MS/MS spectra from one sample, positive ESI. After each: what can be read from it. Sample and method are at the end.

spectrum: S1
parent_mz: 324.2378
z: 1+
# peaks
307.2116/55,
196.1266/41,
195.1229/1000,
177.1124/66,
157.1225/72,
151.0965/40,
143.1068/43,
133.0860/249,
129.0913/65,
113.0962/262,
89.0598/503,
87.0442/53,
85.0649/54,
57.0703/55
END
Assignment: Likely formula C15H30O6 ([M+NH4]+, ion C15H34NO6+). Likely class: Organooxygen compounds. Retention time: 153 s.
Peak formulas, by exact mass: 57.0703: C4H9+; 85.0649: C5H9O+; 87.0442: C4H7O2+; 89.0598: C4H9O2+; 113.0962: C7H13O+; 129.0913: C7H13O2+; 133.0860: C6H13O3+; 143.1068: C8H15O2+; 151.0965: C6H15O4+; 157.1225: C9H17O2+; 177.1124: C8H17O4+; 195.1229: C8H19O5+; 307.2116: C15H31O6+ (NH3 lost)

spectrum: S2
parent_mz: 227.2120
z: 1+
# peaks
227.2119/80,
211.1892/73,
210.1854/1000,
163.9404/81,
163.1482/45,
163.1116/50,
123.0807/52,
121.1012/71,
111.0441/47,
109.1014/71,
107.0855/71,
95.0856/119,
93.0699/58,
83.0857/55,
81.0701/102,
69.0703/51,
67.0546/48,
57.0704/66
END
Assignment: The ion is C13H27N2O+. Retention time: 155 s.
Peak formulas, by exact mass: 57.0704: C4H9+; 67.0546: C5H7+; 69.0703: C5H9+; 81.0701: C6H9+; 83.0857: C6H11+; 93.0699: C7H9+; 95.0856: C7H11+; 107.0855: C8H11+; 109.1014: C8H13+; 121.1012: C9H13+; 123.0807: C8H11O+; 163.1482: C12H19+ (CH8N2O lost); 210.1854: C13H24NO+ (NH3 lost); 227.2119: C13H27N2O+ (precursor)

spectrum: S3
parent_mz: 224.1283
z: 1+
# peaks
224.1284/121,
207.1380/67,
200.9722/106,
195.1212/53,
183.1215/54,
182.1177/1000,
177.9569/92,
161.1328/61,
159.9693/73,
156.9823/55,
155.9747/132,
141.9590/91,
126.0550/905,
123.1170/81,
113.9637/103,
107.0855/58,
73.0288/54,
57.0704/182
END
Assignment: The ion is C12H18NO3+. Likely class: Benzene and substituted derivatives. Retention time: 156 s.
Peak formulas, by exact mass: 57.0704: C4H9+; 73.0288: C3H5O2+; 107.0855: C8H11+; 123.1170: C9H15+; 126.0550: C6H8NO2+ (C6H10O lost); 182.1177: C10H16NO2+ (C2H2O lost); 224.1284: C12H18NO3+ (precursor)

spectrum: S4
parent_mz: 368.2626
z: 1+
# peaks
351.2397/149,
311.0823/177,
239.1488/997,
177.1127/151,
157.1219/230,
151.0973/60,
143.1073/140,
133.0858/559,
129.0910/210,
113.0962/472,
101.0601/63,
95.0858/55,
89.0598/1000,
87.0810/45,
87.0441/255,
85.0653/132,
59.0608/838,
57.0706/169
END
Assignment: Likely formula C17H34O7 ([M+NH4]+, ion C17H38NO7+). Likely class: Organooxygen compounds. Retention time: 157 s.
Peak formulas, by exact mass: 57.0706: C4H9+; 85.0653: C5H9O+; 87.0441: C4H7O2+; 87.0810: C5H11O+; 89.0598: C4H9O2+; 95.0858: C7H11+; 101.0601: C5H9O2+; 113.0962: C7H13O+; 129.0910: C7H13O2+; 133.0858: C6H13O3+; 143.1073: C8H15O2+; 151.0973: C6H15O4+; 157.1219: C9H17O2+; 177.1127: C8H17O4+; 239.1488: C10H23O6+; 351.2397: C17H35O7+ (NH3 lost)

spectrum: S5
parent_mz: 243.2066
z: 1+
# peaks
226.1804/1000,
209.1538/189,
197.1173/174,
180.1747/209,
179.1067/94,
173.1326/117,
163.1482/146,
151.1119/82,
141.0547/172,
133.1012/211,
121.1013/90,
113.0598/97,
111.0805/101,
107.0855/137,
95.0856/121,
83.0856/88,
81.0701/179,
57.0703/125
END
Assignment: Likely formula C13H26N2O2 ([M+H]+, ion C13H27N2O2+). Likely class: Fatty Acyls. Retention time: 159 s.
Chance of each structure for C13H26N2O2 [M+H]+: 0.39 tridecanediamide, NC(=O)CCCCCCCCCCCC(N)=O; 0.61 something else
Peak formulas, by exact mass: 57.0703: C4H9+; 81.0701: C6H9+; 83.0856: C6H11+; 95.0856: C7H11+; 107.0855: C8H11+; 111.0805: C7H11O+; 113.0598: C6H9O2+; 121.1013: C9H13+; 133.1012: C10H13+; 151.1119: C10H15O+ (C3H12N2O lost); 163.1482: C12H19+ (CH8N2O2 lost); 180.1747: C12H22N+ (CH5NO2 lost); 226.1804: C13H24NO2+ (NH3 lost)

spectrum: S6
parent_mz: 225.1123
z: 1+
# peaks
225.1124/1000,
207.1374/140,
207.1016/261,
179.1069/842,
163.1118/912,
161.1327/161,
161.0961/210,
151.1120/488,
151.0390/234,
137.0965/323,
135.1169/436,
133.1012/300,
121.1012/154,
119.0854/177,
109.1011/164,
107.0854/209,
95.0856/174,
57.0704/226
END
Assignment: The ion is C12H17O4+. Retention time: 159 s.
Peak formulas, by exact mass: 57.0704: C4H9+; 95.0856: C7H11+; 107.0854: C8H11+; 109.1011: C8H13+; 119.0854: C9H11+; 121.1012: C9H13+; 133.1012: C10H13+ (C2H4O4 lost); 135.1169: C10H15+ (C2H2O4 lost); 137.0965: C9H13O+ (C3H4O3 lost); 151.0390: C8H7O3+ (C4H10O lost); 151.1120: C10H15O+ (C2H2O3 lost); 161.0961: C11H13O+ (CH2O2 + H2O lost); 163.1118: C11H15O+ (CH2O3 lost); 179.1069: C11H15O2+ (CH2O2 lost); 207.1016: C12H15O3+ (H2O lost); 225.1124: C12H17O4+ (precursor)

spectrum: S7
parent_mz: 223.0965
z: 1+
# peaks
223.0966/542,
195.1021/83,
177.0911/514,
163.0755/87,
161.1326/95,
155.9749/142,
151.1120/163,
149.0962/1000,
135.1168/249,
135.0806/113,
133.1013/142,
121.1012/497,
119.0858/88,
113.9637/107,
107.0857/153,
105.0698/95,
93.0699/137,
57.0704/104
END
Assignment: Likely formula C12H14O4 ([M+H]+, ion C12H15O4+). Retention time: 161 s.
Peak formulas, by exact mass: 57.0704: C4H9+; 93.0699: C7H9+; 105.0698: C8H9+; 107.0857: C8H11+; 119.0858: C9H11+; 121.1012: C9H13+; 133.1013: C10H13+ (C2H2O4 lost); 135.0806: C9H11O+ (C3H4O3 lost); 135.1168: C10H15+ (C2O4 lost); 149.0962: C10H13O+ (C2H2O3 lost); 151.1120: C10H15O+ (C2O3 lost); 163.0755: C10H11O2+ (C2H4O2 lost); 177.0911: C11H13O2+ (CH2O2 lost); 195.1021: C11H15O3+ (CO lost); 223.0966: C12H15O4+ (precursor)

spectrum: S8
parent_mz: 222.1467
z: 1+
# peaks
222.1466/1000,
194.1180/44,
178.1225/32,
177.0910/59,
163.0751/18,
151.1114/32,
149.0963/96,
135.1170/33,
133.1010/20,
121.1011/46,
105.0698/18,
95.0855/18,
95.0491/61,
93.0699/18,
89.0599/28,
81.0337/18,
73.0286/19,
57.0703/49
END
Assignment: The ion is C11H21NNaO2+. Another ion of the same compound would help confirm this. Retention time: 162 s.
Peak formulas, by exact mass: 57.0703: C4H9+; 73.0286: C3H5O2+; 81.0337: C5H5O+; 93.0699: C7H9+; 95.0491: C6H7O+; 95.0855: C7H11+; 105.0698: C8H9+; 121.1011: C9H13+; 133.1010: C10H13+ (CH8NNaO2 lost); 135.1170: C10H15+ (CH6NNaO2 lost); 149.0963: C10H13O+ (CH8NNaO lost); 151.1114: C10H15O+ (CH6NNaO lost); 222.1466: C11H21NNaO2+ (precursor)

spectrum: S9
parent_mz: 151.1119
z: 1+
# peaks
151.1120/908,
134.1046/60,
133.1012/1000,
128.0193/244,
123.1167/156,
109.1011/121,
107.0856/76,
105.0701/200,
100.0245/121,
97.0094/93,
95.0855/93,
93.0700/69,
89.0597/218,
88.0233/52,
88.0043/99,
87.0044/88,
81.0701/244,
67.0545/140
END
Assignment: The ion is C10H15O+. Retention time: 166 s.
Peak formulas, by exact mass: 67.0545: C5H7+ (C5H8O lost); 81.0701: C6H9+ (C4H6O lost); 93.0700: C7H9+ (C3H6O lost); 95.0855: C7H11+ (C3H4O lost); 105.0701: C8H9+ (C2H6O lost); 107.0856: C8H11+ (C2H4O lost); 109.1011: C8H13+ (C2H2O lost); 123.1167: C9H15+ (CO lost); 133.1012: C10H13+ (H2O lost); 151.1120: C10H15O+ (precursor)

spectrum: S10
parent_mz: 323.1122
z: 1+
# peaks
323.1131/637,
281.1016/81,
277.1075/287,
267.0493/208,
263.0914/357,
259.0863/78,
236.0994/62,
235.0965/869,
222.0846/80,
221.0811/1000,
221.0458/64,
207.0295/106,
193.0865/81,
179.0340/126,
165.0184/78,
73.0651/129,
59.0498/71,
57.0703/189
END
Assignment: Tentative composition C16H19O7+. Retention time: 169 s.
Peak formulas, by exact mass: 57.0703: C4H9+; 59.0498: C3H7O+; 73.0651: C4H9O+; 165.0184: C8H5O4+; 179.0340: C9H7O4+; 193.0865: C11H13O3+; 207.0295: C10H7O5+; 221.0458: C11H9O5+; 221.0811: C12H13O4+; 235.0965: C13H15O4+ (C3H4O3 lost); 263.0914: C14H15O5+ (C2H4O2 lost); 267.0493: C12H11O7+ (C4H8 lost); 277.1075: C15H17O5+ (CH2O2 lost); 281.1016: C14H17O6+ (C2H2O lost); 323.1131: C16H19O7+ (precursor)

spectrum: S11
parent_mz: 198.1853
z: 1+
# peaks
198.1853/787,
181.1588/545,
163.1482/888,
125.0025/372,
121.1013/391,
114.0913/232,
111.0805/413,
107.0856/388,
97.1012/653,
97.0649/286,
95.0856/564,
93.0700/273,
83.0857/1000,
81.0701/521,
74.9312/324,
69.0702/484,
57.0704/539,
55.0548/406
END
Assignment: The ion is C12H24NO+. Retention time: 170 s.
Peak formulas, by exact mass: 55.0548: C4H7+; 57.0704: C4H9+; 69.0702: C5H9+; 81.0701: C6H9+; 83.0857: C6H11+; 93.0700: C7H9+; 95.0856: C7H11+; 97.0649: C6H9O+; 97.1012: C7H13+; 107.0856: C8H11+ (C4H13NO lost); 111.0805: C7H11O+ (C5H13N lost); 114.0913: C6H12NO+ (C6H12 lost); 121.1013: C9H13+ (C3H11NO lost); 163.1482: C12H19+ (H2O + NH3 lost); 181.1588: C12H21O+ (NH3 lost); 198.1853: C12H24NO+ (precursor)

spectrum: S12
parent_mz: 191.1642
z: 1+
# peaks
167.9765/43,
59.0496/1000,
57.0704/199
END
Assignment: Likely formula C10H22O3 ([M+H]+, ion C10H23O3+). Likely class: Organooxygen compounds. Retention time: 176 s.
Chance of each structure for C10H22O3 [M+H]+: 0.24 1-(1-butoxypropan-2-yloxy)propan-2-ol, CCCCOCC(C)OCC(C)O; 0.05 2-(2-butoxypropoxy)propan-1-ol, CCCCOC(C)COC(C)CO; 0.03 3-(3-butoxypropoxy)propan-1-ol, CCCCOCCCOCCCO (in silico); 0.68 something else
Peak formulas, by exact mass: 57.0704: C4H9+; 59.0496: C3H7O+

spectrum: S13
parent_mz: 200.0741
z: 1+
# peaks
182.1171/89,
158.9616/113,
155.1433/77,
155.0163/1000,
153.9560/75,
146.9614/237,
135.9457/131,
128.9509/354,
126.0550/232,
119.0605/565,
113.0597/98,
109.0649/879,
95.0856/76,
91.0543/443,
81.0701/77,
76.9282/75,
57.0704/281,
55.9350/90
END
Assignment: Likely formula C9H13NO2S ([M+H]+, ion C9H14NO2S+). Likely class: Benzene and substituted derivatives. Retention time: 177 s.
Peak formulas, by exact mass: 57.0704: C4H9+; 81.0701: C6H9+; 91.0543: C7H7+; 95.0856: C7H11+; 109.0649: C7H9O+ (C2H5NOS lost); 113.0597: C6H9O2+ (C3H5NS lost); 126.0550: C6H8NO2+ (C3H6S lost); 155.0163: C7H7O2S+ (C2H7N lost)

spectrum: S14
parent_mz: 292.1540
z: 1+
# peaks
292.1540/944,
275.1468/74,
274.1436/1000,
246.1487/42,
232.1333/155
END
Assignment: Likely formula C16H21NO4 ([M+H]+, ion C16H22NO4+). Retention time: 178 s.
Peak formulas, by exact mass: 232.1333: C14H18NO2+ (C2H4O2 lost); 246.1487: C15H20NO2+ (CH2O2 lost); 274.1436: C16H20NO3+ (H2O lost); 292.1540: C16H22NO4+ (precursor)

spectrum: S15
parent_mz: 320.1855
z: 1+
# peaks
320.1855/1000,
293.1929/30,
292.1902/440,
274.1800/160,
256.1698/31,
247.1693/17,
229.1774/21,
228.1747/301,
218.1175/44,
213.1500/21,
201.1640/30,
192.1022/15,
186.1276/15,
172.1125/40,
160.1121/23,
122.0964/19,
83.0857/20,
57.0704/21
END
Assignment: Likely formula C18H25NO4 ([M+H]+, ion C18H26NO4+). Retention time: 178 s.
Peak formulas, by exact mass: 57.0704: C4H9+; 83.0857: C6H11+; 122.0964: C8H12N+; 160.1121: C11H14N+; 172.1125: C12H14N+; 201.1640: C15H21+; 213.1500: C12H21O3+; 218.1175: C13H16NO2+; 228.1747: C16H22N+ (C2H4O4 lost); 256.1698: C17H22NO+ (CH2O2 + H2O lost); 274.1800: C17H24NO2+ (CH2O2 lost); 292.1902: C17H26NO3+ (CO lost); 320.1855: C18H26NO4+ (precursor)

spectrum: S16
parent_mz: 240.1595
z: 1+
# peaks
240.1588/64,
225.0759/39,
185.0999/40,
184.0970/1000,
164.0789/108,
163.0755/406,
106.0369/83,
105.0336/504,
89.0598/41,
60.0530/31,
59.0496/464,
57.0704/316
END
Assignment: The ion is C13H22NO3+. Retention time: 185 s.
Peak formulas, by exact mass: 57.0704: C4H9+; 59.0496: C3H7O+; 105.0336: C7H5O+; 163.0755: C10H11O2+ (C3H11NO lost); 184.0970: C9H14NO3+ (C4H8 lost); 240.1588: C13H22NO3+ (precursor)

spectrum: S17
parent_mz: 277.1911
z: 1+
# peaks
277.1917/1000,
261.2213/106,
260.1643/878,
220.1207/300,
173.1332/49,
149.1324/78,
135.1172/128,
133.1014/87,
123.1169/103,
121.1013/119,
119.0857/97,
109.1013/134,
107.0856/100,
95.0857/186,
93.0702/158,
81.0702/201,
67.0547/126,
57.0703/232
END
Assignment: Tentative composition C16H25N2O2+. Retention time: 186 s.
Chance of each structure for C16H24N2O2 [M+H]+: 0.14 Hederacine B, CC1=C2CC3N(C)C2(CC2(C)C(N)CCC32C)OC1=O; 0.86 something else
Peak formulas, by exact mass: 57.0703: C4H9+; 67.0547: C5H7+; 81.0702: C6H9+; 93.0702: C7H9+; 95.0857: C7H11+; 107.0856: C8H11+; 109.1013: C8H13+; 119.0857: C9H11+; 121.1013: C9H13+; 123.1169: C9H15+; 133.1014: C10H13+; 135.1172: C10H15+; 149.1324: C11H17+; 173.1332: C13H17+; 220.1207: C12H16N2O2+•; 260.1643: C16H22NO2+ (NH3 lost); 277.1917: C16H25N2O2+ (precursor)

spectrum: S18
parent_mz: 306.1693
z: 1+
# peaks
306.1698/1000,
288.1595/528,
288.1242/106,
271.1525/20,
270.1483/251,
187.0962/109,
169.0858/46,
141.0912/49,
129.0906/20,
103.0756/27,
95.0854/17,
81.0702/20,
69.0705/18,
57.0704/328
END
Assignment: The ion is C17H24NO4+. Retention time: 186 s.
Chance of each structure for C17H23NO4 [M+H]+: 0.30 Aminobenzoate D, CC(C)(O)C1CCC(C)(O)C2Cc3cc(C(=O)O)ccc3N12; 0.07 COc1ccc2c(c1O)C13CCNC(C2)C1(O)CCC(O)C3; 0.63 something else
Peak formulas, by exact mass: 57.0704: C4H9+; 103.0756: C5H11O2+; 141.0912: C8H13O2+; 169.0858: C9H13O3+; 187.0962: C9H15O4+; 270.1483: C17H20NO2+ (2 H2O lost); 288.1595: C17H22NO3+ (H2O lost); 306.1698: C17H24NO4+ (precursor)

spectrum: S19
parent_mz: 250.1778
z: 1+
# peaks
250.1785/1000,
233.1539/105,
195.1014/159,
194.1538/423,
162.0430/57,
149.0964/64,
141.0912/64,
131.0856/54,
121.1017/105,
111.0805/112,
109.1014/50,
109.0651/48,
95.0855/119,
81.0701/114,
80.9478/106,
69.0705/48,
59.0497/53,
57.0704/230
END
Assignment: The ion is C13H25NNaO2+. Another ion of the same compound would help confirm this. Retention time: 188 s.
Peak formulas, by exact mass: 57.0704: C4H9+; 59.0497: C3H7O+; 69.0705: C5H9+; 81.0701: C6H9+; 95.0855: C7H11+; 109.0651: C7H9O+; 109.1014: C8H13+; 111.0805: C7H11O+; 121.1017: C9H13+; 131.0856: C10H11+; 141.0912: C8H13O2+; 149.0964: C10H13O+; 194.1538: C12H20NO+ (CH5NaO lost); 250.1785: C13H25NNaO2+ (precursor)

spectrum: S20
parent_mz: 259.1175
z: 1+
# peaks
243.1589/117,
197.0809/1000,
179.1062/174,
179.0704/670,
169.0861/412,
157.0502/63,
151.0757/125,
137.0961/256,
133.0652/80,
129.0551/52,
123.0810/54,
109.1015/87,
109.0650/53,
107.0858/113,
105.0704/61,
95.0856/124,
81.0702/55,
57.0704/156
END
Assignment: Tentative composition C12H19O6+. Another ion of the same compound would help confirm this. Retention time: 190 s.
Peak formulas, by exact mass: 57.0704: C4H9+; 81.0702: C6H9+; 95.0856: C7H11+; 105.0704: C8H9+; 107.0858: C8H11+; 109.0650: C7H9O+; 109.1015: C8H13+; 123.0810: C8H11O+; 129.0551: C6H9O3+; 133.0652: C9H9O+; 137.0961: C9H13O+; 151.0757: C9H11O2+; 157.0502: C7H9O4+; 169.0861: C9H13O3+ (C3H6O3 lost); 179.0704: C10H11O3+ (C2H8O3 lost); 179.1062: C11H15O2+ (CH4O4 lost); 197.0809: C10H13O4+ (C2H6O2 lost)

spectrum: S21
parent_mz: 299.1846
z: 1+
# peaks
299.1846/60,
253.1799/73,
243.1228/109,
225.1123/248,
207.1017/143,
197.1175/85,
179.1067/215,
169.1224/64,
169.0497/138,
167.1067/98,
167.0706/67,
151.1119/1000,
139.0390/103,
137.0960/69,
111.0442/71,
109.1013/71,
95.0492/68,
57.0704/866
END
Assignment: Tentative composition C16H27O5+. Retention time: 192 s.
Peak formulas, by exact mass: 57.0704: C4H9+; 95.0492: C6H7O+; 109.1013: C8H13+; 111.0442: C6H7O2+; 137.0960: C9H13O+; 139.0390: C7H7O3+; 151.1119: C10H15O+; 167.0706: C9H11O3+; 167.1067: C10H15O2+; 169.0497: C8H9O4+; 169.1224: C10H17O2+; 179.1067: C11H15O2+; 197.1175: C11H17O3+; 225.1123: C12H17O4+ (C4H10O lost); 243.1228: C12H19O5+ (C4H8 lost); 253.1799: C15H25O3+ (CH2O2 lost); 299.1846: C16H27O5+ (precursor)

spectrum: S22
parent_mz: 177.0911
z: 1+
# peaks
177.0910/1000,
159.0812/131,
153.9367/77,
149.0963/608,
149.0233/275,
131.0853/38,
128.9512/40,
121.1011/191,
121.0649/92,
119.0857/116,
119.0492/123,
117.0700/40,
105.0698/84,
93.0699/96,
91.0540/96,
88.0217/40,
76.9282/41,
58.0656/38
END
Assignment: The ion is C11H13O2+. Retention time: 193 s.
Peak formulas, by exact mass: 91.0540: C7H7+ (C4H6O2 lost); 93.0699: C7H9+ (C4H4O2 lost); 105.0698: C8H9+ (C3H4O2 lost); 117.0700: C9H9+ (C2H4O2 lost); 119.0492: C8H7O+ (C3H6O lost); 119.0857: C9H11+ (C2H2O2 lost); 121.0649: C8H9O+ (C3H4O lost); 121.1011: C9H13+ (C2O2 lost); 131.0853: C10H11+ (CH2O2 lost); 149.0963: C10H13O+ (CO lost); 159.0812: C11H11O+ (H2O lost); 177.0910: C11H13O2+ (precursor)

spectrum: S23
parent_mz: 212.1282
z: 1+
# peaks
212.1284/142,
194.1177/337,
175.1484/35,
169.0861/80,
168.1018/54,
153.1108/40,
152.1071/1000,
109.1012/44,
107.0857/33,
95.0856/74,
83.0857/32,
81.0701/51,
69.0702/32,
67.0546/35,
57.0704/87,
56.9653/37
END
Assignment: The ion is C11H18NO3+. Retention time: 194 s.
Peak formulas, by exact mass: 57.0704: C4H9+; 81.0701: C6H9+; 95.0856: C7H11+; 109.1012: C8H13+; 152.1071: C9H14NO+ (C2H4O2 lost); 168.1018: C9H14NO2+ (C2H4O lost); 169.0861: C9H13O3+ (C2H5N lost); 194.1177: C11H16NO2+ (H2O lost); 212.1284: C11H18NO3+ (precursor)

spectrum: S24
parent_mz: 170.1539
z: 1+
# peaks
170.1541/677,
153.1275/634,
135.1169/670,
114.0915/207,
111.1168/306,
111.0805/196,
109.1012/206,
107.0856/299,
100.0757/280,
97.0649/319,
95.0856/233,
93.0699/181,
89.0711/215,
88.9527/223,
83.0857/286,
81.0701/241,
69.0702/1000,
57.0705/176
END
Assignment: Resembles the [M+H-H2O]+ spectrum of 3-Hydroxydecanoic acid (CCCCCCCC(O)CC(=O)O, m/z 171.1380); the precursor differs by +HN -O. Ion formula C10H20NO+. Likely change: O replaced by NH (such as acid to amide). The formula is firmer than the structure. Retention time: 200 s.
Peak formulas, by exact mass: 57.0705: C4H9+; 69.0702: C5H9+; 81.0701: C6H9+ (C4H11NO lost); 83.0857: C6H11+ (C4H9NO lost); 93.0699: C7H9+ (C3H11NO lost); 95.0856: C7H11+ (C3H9NO lost); 97.0649: C6H9O+ (C4H11N lost); 100.0757: C5H10NO+ (C5H10 lost); 107.0856: C8H11+ (C2H9NO lost); 109.1012: C8H13+ (C2H7NO lost); 111.0805: C7H11O+ (C3H9N lost); 111.1168: C8H15+ (C2H5NO lost); 114.0915: C6H12NO+ (C4H8 lost); 135.1169: C10H15+ (H2O + NH3 lost); 153.1275: C10H17O+ (NH3 lost); 170.1541: C10H20NO+ (precursor)

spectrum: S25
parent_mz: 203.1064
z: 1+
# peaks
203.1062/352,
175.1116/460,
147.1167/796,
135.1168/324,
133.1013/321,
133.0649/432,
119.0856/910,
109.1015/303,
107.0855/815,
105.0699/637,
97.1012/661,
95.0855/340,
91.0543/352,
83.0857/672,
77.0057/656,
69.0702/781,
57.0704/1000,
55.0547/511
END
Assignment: The ion is C13H15O2+. Retention time: 201 s.
Peak formulas, by exact mass: 55.0547: C4H7+; 57.0704: C4H9+; 69.0702: C5H9+; 83.0857: C6H11+; 91.0543: C7H7+; 95.0855: C7H11+; 105.0699: C8H9+ (C5H6O2 lost); 107.0855: C8H11+ (C5H4O2 lost); 119.0856: C9H11+ (C4H4O2 lost); 133.0649: C9H9O+ (C4H6O lost); 133.1013: C10H13+ (C3H2O2 lost); 147.1167: C11H15+ (C2O2 lost); 175.1116: C12H15O+ (CO lost); 203.1062: C13H15O2+ (precursor)

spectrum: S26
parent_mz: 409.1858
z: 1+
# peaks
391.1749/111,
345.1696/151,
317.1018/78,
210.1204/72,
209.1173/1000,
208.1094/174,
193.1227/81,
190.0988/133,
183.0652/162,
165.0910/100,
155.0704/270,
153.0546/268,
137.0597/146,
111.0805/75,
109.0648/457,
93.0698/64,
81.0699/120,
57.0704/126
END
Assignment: Tentative composition C21H29O8+. Retention time: 202 s.
Peak formulas, by exact mass: 57.0704: C4H9+; 81.0699: C6H9+; 93.0698: C7H9+; 109.0648: C7H9O+; 111.0805: C7H11O+; 137.0597: C8H9O2+; 153.0546: C8H9O3+; 155.0704: C8H11O3+; 165.0910: C10H13O2+; 183.0652: C9H11O4+; 190.0988: C12H14O2+•; 193.1227: C12H17O2+; 208.1094: C12H16O3+•; 209.1173: C12H17O3+; 345.1696: C20H25O5+ (CH2O2 + H2O lost); 391.1749: C21H27O7+ (H2O lost)

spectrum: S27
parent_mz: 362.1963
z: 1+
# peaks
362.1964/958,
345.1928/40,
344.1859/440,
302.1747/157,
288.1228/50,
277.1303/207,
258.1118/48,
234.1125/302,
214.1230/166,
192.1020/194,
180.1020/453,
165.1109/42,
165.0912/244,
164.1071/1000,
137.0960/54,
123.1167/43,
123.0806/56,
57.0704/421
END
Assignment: Likely formula C20H27NO5 ([M+H]+, ion C20H28NO5+). Retention time: 203 s.
Peak formulas, by exact mass: 57.0704: C4H9+; 123.0806: C8H11O+; 123.1167: C9H15+; 137.0960: C9H13O+; 164.1071: C10H14NO+; 165.0912: C10H13O2+; 180.1020: C10H14NO2+; 192.1020: C11H14NO2+; 214.1230: C14H16NO+; 234.1125: C13H16NO3+; 258.1118: C15H16NO3+; 277.1303: C15H19NO4+•; 288.1228: C16H18NO4+ (C4H10O lost); 302.1747: C18H24NO3+ (C2H4O2 lost); 344.1859: C20H26NO4+ (H2O lost); 362.1964: C20H28NO5+ (precursor)

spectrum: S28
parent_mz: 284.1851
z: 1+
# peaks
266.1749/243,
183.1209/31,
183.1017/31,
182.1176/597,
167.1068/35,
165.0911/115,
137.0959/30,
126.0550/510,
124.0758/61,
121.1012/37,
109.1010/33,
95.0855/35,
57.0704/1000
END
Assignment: Tentative composition C15H26NO4+. Retention time: 205 s.
Peak formulas, by exact mass: 57.0704: C4H9+; 124.0758: C7H10NO+; 126.0550: C6H8NO2+; 165.0911: C10H13O2+; 182.1176: C10H16NO2+; 266.1749: C15H24NO3+ (H2O lost)

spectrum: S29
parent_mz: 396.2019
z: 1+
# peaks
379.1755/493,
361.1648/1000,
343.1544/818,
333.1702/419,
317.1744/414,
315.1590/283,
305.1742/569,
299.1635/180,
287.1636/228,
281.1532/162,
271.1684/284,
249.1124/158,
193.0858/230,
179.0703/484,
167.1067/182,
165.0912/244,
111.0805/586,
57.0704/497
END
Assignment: Likely formula C20H26O7 ([M+NH4]+, ion C20H30NO7+). Retention time: 205 s.
Chance of each structure for C20H26O7 [M+NH4]+: 0.06 CC1COC2CC34C5CC(C(C)(C)C)C36CC(=O)OC6OC4(C(=O)O5)C12O; 0.06 15-Hydroxyeremantholide B, CCC(C)C1(O)OC2CC3(C)OC(=CC3=O)C(CO)=CC3OC(=O)C1(C)C32; 0.05 CC1COC2C1C13OC4OC(=O)CC45C(C(C)(C)C)CC(OC1=O)C35C2O; 0.83 something else
Peak formulas, by exact mass: 57.0704: C4H9+; 111.0805: C7H11O+; 165.0912: C10H13O2+; 167.1067: C10H15O2+; 179.0703: C10H11O3+; 193.0858: C11H13O3+; 249.1124: C14H17O4+; 271.1684: C18H23O2+; 281.1532: C19H21O2+; 287.1636: C18H23O3+; 299.1635: C19H23O3+ (CH7NO4 lost); 305.1742: C18H25O4+ (C2H5NO3 lost); 315.1590: C19H23O4+ (CH7NO3 lost); 317.1744: C19H25O4+ (CH5NO3 lost); 333.1702: C19H25O5+ (CH5NO2 lost); 343.1544: C20H23O5+ (2 H2O + NH3 lost); 361.1648: C20H25O6+ (H2O + NH3 lost); 379.1755: C20H27O7+ (NH3 lost)

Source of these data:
Source given for the study: environmental samples
MS platform: Q Exactive
Preparation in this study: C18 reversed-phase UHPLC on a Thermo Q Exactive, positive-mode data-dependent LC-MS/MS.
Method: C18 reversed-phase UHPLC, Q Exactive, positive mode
Study: EMP 500 Metabolomics
